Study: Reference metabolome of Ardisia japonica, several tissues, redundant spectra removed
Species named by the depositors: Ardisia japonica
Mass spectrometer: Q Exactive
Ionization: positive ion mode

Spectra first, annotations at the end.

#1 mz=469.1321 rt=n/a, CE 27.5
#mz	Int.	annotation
57.0343	1	C3H5O+
69.0343	1	C4H5O+
85.0290	1	C4H5O2+
91.0548	1	C7H7+
137.0231	1	C7H5O3+
175.0366	2	C8H8NaO3+
185.0418	2	C6H10NaO5+
229.0680	1	C8H14NaO6+
232.0700	1	C11H13NaO4+•
317.0467	1
317.0845	13	C11H18NaO9+
337.0875	2
469.1293	100	C19H26NaO12+ (precursor)
#2 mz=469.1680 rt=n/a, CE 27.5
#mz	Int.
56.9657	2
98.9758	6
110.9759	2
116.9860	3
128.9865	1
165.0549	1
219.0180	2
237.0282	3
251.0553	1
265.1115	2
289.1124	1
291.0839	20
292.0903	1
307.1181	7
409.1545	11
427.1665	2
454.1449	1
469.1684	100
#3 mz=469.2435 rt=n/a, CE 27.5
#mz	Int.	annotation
69.0343	40	C4H5O+
81.0706	64	C6H9+
85.0291	78	C4H5O2+
87.0082	40	C3H3O3+
91.0547	38	C7H7+
93.0704	53	C7H9+
95.0860	88	C7H11+
105.0703	76	C8H9+
107.0859	50	C8H11+
109.0286	35	C6H5O2+
109.1015	56	C8H13+
119.0858	55	C9H11+
121.1013	57	C9H13+
127.0391	58	C6H7O3+
133.1013	45	C10H13+
147.1167	80	C11H15+
203.1796	100	C15H23+
221.1900	62	C15H25O+
#4 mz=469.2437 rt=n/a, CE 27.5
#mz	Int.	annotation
67.0550	16	C5H7+
81.0343	15	C5H5O+
81.0706	27	C6H9+
85.0291	27	C4H5O2+
87.0084	16	C3H3O3+
93.0705	15	C7H9+
95.0861	38	C7H11+
105.0188	17	C3H5O4+
105.0703	32	C8H9+
107.0860	25	C8H11+
109.1016	22	C8H13+
119.0859	23	C9H11+
121.1016	17	C9H13+
127.0391	22	C6H7O3+
133.1013	30	C10H13+
147.1169	36	C11H15+
203.1796	100	C15H23+
221.1897	34	C15H25O+
#5 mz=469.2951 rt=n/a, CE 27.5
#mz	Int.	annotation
91.0548	4	C7H7+
121.0650	14	C8H9O+
125.0599	11	C7H9O2+
146.0726	5
147.0805	5	C10H11O+
151.0754	12	C9H11O2+
153.0546	12	C8H9O3+
165.0911	5	C10H13O2+
177.0910	100	C11H13O2+
191.1065	17	C12H15O2+
469.2947	58	C29H41O5+ (precursor)
#6 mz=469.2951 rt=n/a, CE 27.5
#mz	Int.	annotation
68.9980	5	C3HO2+
81.0706	9	C6H9+
121.0650	7	C8H9O+
123.0444	12	C7H7O2+
125.0600	27	C7H9O2+
137.0599	14	C8H9O2+
149.0599	100	C9H9O2+
153.0548	31	C8H9O3+
161.0600	4	C10H9O2+
163.0756	25	C10H11O2+
177.0914	5	C11H13O2+
469.2955	43	C29H41O5+ (precursor)
#7 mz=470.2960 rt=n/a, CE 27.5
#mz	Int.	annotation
81.0704	33	C6H9+
91.0549	21	C7H7+
93.0704	42	C7H9+
100.1125	19
105.0703	33	C8H9+
107.0858	39	C8H11+
109.1015	37	C8H13+
119.0857	19	C9H11+
121.1014	100	C9H13+
125.0960	33	C8H13O+
133.1013	88	C10H13+
143.1071	78	C8H15O2+
189.1640	38	C14H21+
207.1745	22	C14H23O+
219.1747	46	C15H23O+
237.1849	52	C15H25O2+
255.1956	59	C15H27O3+
273.2057	33	C15H29O4+
#8 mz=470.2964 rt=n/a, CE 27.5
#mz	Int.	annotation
71.0498	33	C4H7O+
85.0291	25	C4H5O2+
93.0704	29	C7H9+
95.0496	27	C6H7O+
105.0702	32	C8H9+
107.0859	29	C8H11+
109.1016	28	C8H13+
119.0858	23	C9H11+
121.1015	71	C9H13+
125.0964	38	C8H13O+
127.1120	24	C8H15O+
133.1013	87	C10H13+
143.1067	100	C8H15O2+
151.1119	23	C10H15O+
189.1642	29	C14H21+
219.1751	44	C15H23O+
237.1856	37	C15H25O2+
255.1956	43	C15H27O3+
#9 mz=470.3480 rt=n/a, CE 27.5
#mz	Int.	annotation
57.0708	85	C4H9+
87.0447	100	C4H7O2+
89.0603	23
119.0861	8	C9H11+
121.0651	19	C8H9O+
131.0704	50	C6H11O3+
133.0859	18
147.0805	10	C10H11O+
149.0961	19	C10H13O+
175.0970	26	C8H15O4+
191.1066	7	C12H15O2+
193.1227	12	C12H17O2+
235.1331	17	C14H19O3+
255.1591	47	C14H23O4+
259.2057	19
275.2372	7	C19H31O+
303.2318	12
323.1855	13
#10 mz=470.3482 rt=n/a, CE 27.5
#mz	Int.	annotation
57.0708	100	C4H9+
87.0447	19	C4H7O2+
89.0602	10
91.0549	8	C7H7+
107.0858	7	C8H11+
118.0781	9
119.0859	8	C9H11+
121.0651	18	C8H9O+
131.0703	13	C6H11O3+
133.0860	6
147.0804	12	C10H11O+
149.0962	8	C10H13O+
233.1900	32	C16H25O+
255.1591	9	C14H23O4+
259.2062	6
277.2162	24	C18H29O2+
321.2440	7
470.3419	10
#11 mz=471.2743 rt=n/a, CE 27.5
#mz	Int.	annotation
67.0550	8	C5H7+
95.0497	5	C6H7O+
107.0496	6	C7H7O+
121.0651	5	C8H9O+
123.0443	12	C7H7O2+
125.0599	74	C7H9O2+
137.0597	30	C8H9O2+
141.0546	15	C7H9O3+
149.0598	9	C9H9O2+
151.0390	42	C8H7O3+
153.0546	100	C8H9O3+
163.0754	44	C10H11O2+
175.0755	5	C11H11O2+
177.0910	30	C11H13O2+
191.1067	11	C12H15O2+
439.2478	11	C27H35O5+
453.2637	16	C28H37O5+
471.2738	10	C28H39O6+ (precursor)
#12 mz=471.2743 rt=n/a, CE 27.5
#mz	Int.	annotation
79.0549	10	C6H7+
107.0495	12	C7H7O+
123.0443	23	C7H7O2+
125.0599	61	C7H9O2+
133.0650	10	C9H9O+
137.0598	83	C8H9O2+
139.0390	12	C7H7O3+
139.0754	29	C8H11O2+
151.0754	20	C9H11O2+
153.0546	60	C8H9O3+
163.0754	13	C10H11O2+
167.0704	34	C9H11O3+
177.0547	37	C10H9O3+
179.0703	19	C10H11O3+
193.0860	11	C11H13O3+
439.2479	23	C27H35O5+
453.2635	22	C28H37O5+
471.2742	100	C28H39O6+ (precursor)

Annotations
1 (469.1321): Ion C19H26NaO12+, likely [M+Na]+ of C19H26O12; structure open. Likely class: Organooxygen compounds.
2 (469.1680): Unassigned.
3 (469.2435): Ion formula C24H37O9+; adduct and structure open.
4 (469.2437): Ion C24H37O9+, likely [M+H]+ of C24H36O9; structure open.
5 (469.2951): Ion formula C29H41O5+; adduct and structure open.
6 (469.2951): Ion formula C29H41O5+; adduct and structure open.
7 (470.2960): Ion C21H44NO10+, likely [M+NH4]+ of C21H40O10; structure open.
8 (470.2964): Ion C21H44NO10+, likely [M+NH4]+ of C21H40O10; structure open.
9 (470.3480): Ion C26H48NO6+, likely [M+NH4]+ of C26H44O6; structure open. Likely class: Benzene and substituted derivatives.
Ranked candidates for C26H44O6 [M+NH4]+: C=COCCOCCOCCOCCOCCOc1ccc(C(C)(C)CC(C)(C)C)cc1 (in silico) 0.12; something else 0.88
10 (470.3482): Ion C26H48NO6+, likely [M+NH4]+ of C26H44O6; structure open. Likely class: Benzene and substituted derivatives.
Ranked candidates for C26H44O6 [M+NH4]+: C=COCCOCCOCCOCCOCCOc1ccc(C(C)(C)CC(C)(C)C)cc1 (in silico) 0.12; something else 0.88
11 (471.2743): Ion formula C28H39O6+; adduct and structure open.
12 (471.2743): Ion formula C28H39O6+; adduct and structure open.
